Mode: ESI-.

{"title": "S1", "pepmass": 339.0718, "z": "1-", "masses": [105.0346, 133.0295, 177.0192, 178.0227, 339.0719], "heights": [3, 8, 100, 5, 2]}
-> Esculin, C15H16O9, [M-H]-, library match (level 2). SMILES O=c1ccc2cc(OC3OC(CO)C(O)C(O)C3O)c(O)cc2o1 The isomer Cichoriin (O=c1ccc2cc(O)c(OC3OC(CO)C(O)C(O)C3O)cc2o1) fits about as well. Belongs to Phenylpropanoids and polyketides > Coumarins and derivatives. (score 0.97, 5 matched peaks). CE 27.5.
Fragment ions: 339.0719: C15H15O9- (precursor) | 177.0192: C9H5O4- | 133.0295: C8H5O2- | 105.0346: C7H5O-

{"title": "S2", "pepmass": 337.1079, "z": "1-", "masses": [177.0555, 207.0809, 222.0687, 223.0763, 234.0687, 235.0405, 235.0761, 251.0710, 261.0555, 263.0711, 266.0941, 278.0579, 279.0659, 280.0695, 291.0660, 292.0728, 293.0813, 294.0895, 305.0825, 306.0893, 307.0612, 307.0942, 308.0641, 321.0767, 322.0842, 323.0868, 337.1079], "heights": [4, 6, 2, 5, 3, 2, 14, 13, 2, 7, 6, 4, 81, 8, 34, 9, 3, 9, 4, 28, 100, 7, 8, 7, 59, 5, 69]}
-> Ion C20H17O5-, likely [M-H]- of C20H18O5; structure open. CE 27.5.
Fragment ions: 337.1079: C20H17O5- (precursor) | 322.0842: C19H14O5-• | 321.0767: C19H13O5- (CH4 lost) | 307.0612: C18H11O5- (C2H6 lost) | 306.0893: C19H14O4-• | 305.0825: C19H13O4- (CH4O lost) | 291.0660: C18H11O4- (C2H6O lost) | 279.0659: C17H11O4- (C3H6O lost) | 263.0711: C17H11O3- (C3H6O2 lost) | 251.0710: C16H11O3- (C4H6O2 lost) | 235.0761: C16H11O2- | 223.0763: C15H11O2- | 207.0809: C15H11O-

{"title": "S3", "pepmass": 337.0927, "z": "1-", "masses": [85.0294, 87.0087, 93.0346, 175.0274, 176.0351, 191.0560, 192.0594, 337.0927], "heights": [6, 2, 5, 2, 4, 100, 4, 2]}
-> Tentative: 1,3,4-trihydroxy-5-[(E)-3-(4-hydroxyphenyl)prop-2-enoyl]oxycyclohexane-1-carboxylic acid (C16H18O8, [M-H]-), O=C(C=Cc1ccc(O)cc1)OC1CC(O)(C(=O)O)CC(O)C1O, or a close isomer. Compound class: Organic oxygen compounds / Organooxygen compounds. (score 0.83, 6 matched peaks). CE 27.5.
Fragment ions: 337.0927: C16H17O8- (precursor) | 191.0560: C7H11O6- | 93.0346: C6H5O-

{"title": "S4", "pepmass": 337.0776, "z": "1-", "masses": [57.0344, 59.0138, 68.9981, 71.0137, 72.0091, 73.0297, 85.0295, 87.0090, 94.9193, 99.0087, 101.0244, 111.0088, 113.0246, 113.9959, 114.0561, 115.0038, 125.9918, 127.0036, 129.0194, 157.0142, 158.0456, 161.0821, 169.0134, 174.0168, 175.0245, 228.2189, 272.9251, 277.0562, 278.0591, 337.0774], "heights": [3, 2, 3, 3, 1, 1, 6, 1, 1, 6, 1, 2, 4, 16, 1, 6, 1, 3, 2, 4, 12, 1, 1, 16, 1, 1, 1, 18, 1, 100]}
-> Level 3: C12H18O11 | [M-H]- | ascorbyl glucoside or isomer | O=C1OC(C(O)CO)C(O)=C1OC1OC(CO)C(O)C(O)C1O. (Fatty Acyls). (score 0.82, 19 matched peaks). CE 27.5.
Fragment ions: 337.0774: C12H17O11- (precursor) | 277.0562: C10H13O9- (C2H4O2 lost) | 174.0168: C6H6O6-• | 169.0134: C7H5O5- | 157.0142: C6H5O5- | 129.0194: C5H5O4- | 127.0036: C5H3O4- | 115.0038: C4H3O4- | 113.9959: C4H2O4-• | 113.0246: C5H5O3- | 111.0088: C5H3O3- | 101.0244: C4H5O3- | 99.0087: C4H3O3- | 87.0090: C3H3O3- | 85.0295: C4H5O2- | 73.0297: C3H5O2- | 71.0137: C3H3O2- | 68.9981: C3HO2- | 59.0138: C2H3O2- | 57.0344: C3H5O-

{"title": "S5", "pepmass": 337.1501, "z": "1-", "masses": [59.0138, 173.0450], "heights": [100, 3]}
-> The ion is C14H25O9-. CE 27.5.
Fragment ions: 59.0138: C2H3O2-

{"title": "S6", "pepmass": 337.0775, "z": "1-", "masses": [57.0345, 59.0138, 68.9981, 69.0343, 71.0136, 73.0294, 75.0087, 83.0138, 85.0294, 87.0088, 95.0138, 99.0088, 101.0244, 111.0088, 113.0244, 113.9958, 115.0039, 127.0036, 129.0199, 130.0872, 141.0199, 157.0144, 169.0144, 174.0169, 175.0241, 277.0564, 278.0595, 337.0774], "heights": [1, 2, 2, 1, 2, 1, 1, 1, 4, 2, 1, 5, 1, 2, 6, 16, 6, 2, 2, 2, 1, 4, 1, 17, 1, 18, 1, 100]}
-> [M-H]-, C12H18O11, O=C1OC(C(O)CO)C(O)=C1OC1OC(CO)C(O)C(O)C1O, ascorbyl glucoside [level 2] Regioisomers cannot be ruled out by MS2. Compound class: Fatty Acyls. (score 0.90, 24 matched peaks). CE 27.5.
Fragment ions: 337.0774: C12H17O11- (precursor) | 277.0564: C10H13O9- (C2H4O2 lost) | 174.0169: C6H6O6-• | 169.0144: C7H5O5- | 157.0144: C6H5O5- | 141.0199: C6H5O4- | 129.0199: C5H5O4- | 127.0036: C5H3O4- | 115.0039: C4H3O4- | 113.9958: C4H2O4-• | 113.0244: C5H5O3- | 111.0088: C5H3O3- | 101.0244: C4H5O3- | 99.0088: C4H3O3- | 95.0138: C5H3O2- | 87.0088: C3H3O3- | 85.0294: C4H5O2- | 83.0138: C4H3O2- | 75.0087: C2H3O3- | 73.0294: C3H5O2- | 71.0136: C3H3O2- | 69.0343: C4H5O- | 68.9981: C3HO2- | 59.0138: C2H3O2- | 57.0345: C3H5O-

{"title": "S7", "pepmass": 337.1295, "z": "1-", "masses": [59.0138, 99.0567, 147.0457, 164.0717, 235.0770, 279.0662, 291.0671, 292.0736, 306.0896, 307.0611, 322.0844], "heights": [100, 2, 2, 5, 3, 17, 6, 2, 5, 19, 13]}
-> The ion is C17H21O7-. CE 27.5.
Fragment ions: 59.0138: C2H3O2-

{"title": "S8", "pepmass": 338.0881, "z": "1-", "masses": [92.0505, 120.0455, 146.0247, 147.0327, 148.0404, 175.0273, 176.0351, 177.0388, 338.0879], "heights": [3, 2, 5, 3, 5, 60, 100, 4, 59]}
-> Ion C15H16NO8-, likely [M-H]- of C15H17NO8; structure open. CE 27.5.
Ranked candidates for C15H17NO8 [M-H]-: O=c1[nH]c2ccccc2c(O)c1OC1OC(CO)C(O)C(O)C1O (in silico) 9% | O=c1[nH]c2ccccc2c(OC2OC(CO)C(O)C(O)C2O)c1O 8% | not listed 83%
Fragment ions: 338.0879: C15H16NO8- (precursor) | 176.0351: C9H6NO3- | 175.0273: C9H5NO3-• | 148.0404: C8H6NO2-

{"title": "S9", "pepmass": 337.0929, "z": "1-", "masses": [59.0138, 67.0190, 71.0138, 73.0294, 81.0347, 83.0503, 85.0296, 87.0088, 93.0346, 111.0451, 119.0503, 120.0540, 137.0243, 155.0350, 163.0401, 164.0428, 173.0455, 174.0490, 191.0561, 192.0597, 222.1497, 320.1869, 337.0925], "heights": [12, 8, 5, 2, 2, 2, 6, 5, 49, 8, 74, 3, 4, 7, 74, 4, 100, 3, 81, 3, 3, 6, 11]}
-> The ion is C16H17O8-. Likely class: Organooxygen compounds. CE 27.5.
Fragment ions: 337.0925: C16H17O8- (precursor) | 191.0561: C7H11O6- | 173.0455: C7H9O5- | 163.0401: C9H7O3- | 155.0350: C7H7O4- | 137.0243: C7H5O3- | 119.0503: C8H7O- | 111.0451: C6H7O2- | 93.0346: C6H5O- | 87.0088: C3H3O3- | 85.0296: C4H5O2- | 71.0138: C3H3O2- | 67.0190: C4H3O- | 59.0138: C2H3O2-

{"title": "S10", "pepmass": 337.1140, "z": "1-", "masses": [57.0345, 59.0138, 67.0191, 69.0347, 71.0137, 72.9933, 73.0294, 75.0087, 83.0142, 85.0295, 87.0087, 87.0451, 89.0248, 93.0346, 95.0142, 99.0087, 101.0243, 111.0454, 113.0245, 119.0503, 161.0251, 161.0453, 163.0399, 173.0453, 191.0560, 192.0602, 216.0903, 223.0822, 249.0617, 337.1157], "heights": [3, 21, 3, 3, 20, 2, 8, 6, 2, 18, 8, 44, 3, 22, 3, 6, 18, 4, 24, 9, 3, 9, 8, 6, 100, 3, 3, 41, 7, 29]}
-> The ion is C13H21O10-. CE 27.5.
Fragment ions: 337.1157: C13H21O10- (precursor) | 249.0617: C9H13O8- (C4H8O2 lost) | 223.0822: C8H15O7- | 191.0560: C7H11O6- | 173.0453: C7H9O5- | 163.0399: C9H7O3- | 161.0453: C6H9O5- | 119.0503: C8H7O- | 113.0245: C5H5O3- | 101.0243: C4H5O3- | 99.0087: C4H3O3- | 93.0346: C6H5O- | 87.0451: C4H7O2- | 87.0087: C3H3O3- | 85.0295: C4H5O2- | 75.0087: C2H3O3- | 73.0294: C3H5O2- | 71.0137: C3H3O2- | 59.0138: C2H3O2-

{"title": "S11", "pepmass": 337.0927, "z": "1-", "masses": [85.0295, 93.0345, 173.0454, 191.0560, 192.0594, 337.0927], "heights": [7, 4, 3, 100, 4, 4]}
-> Formula C16H18O8, ion [M-H]-. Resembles 1,3,4-trihydroxy-5-[(E)-3-(4-hydroxyphenyl)prop-2-enoyl]oxycyclohexane-1-carboxylic acid (O=C(C=Cc1ccc(O)cc1)OC1CC(O)(C(=O)O)CC(O)C1O) but not peak for peak; possibly an isomer. Compound class: Organooxygen compounds. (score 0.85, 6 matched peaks). CE 27.5.
Fragment ions: 337.0927: C16H17O8- (precursor) | 191.0560: C7H11O6- | 173.0454: C7H9O5- | 93.0345: C6H5O-

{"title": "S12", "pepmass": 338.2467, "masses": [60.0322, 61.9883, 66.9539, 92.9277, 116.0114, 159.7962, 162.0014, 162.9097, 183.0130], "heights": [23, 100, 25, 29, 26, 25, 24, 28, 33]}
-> No annotation. CE 27.5.

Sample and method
Source given for the study: Stemona japonica
Instrument: Q Exactive
Title: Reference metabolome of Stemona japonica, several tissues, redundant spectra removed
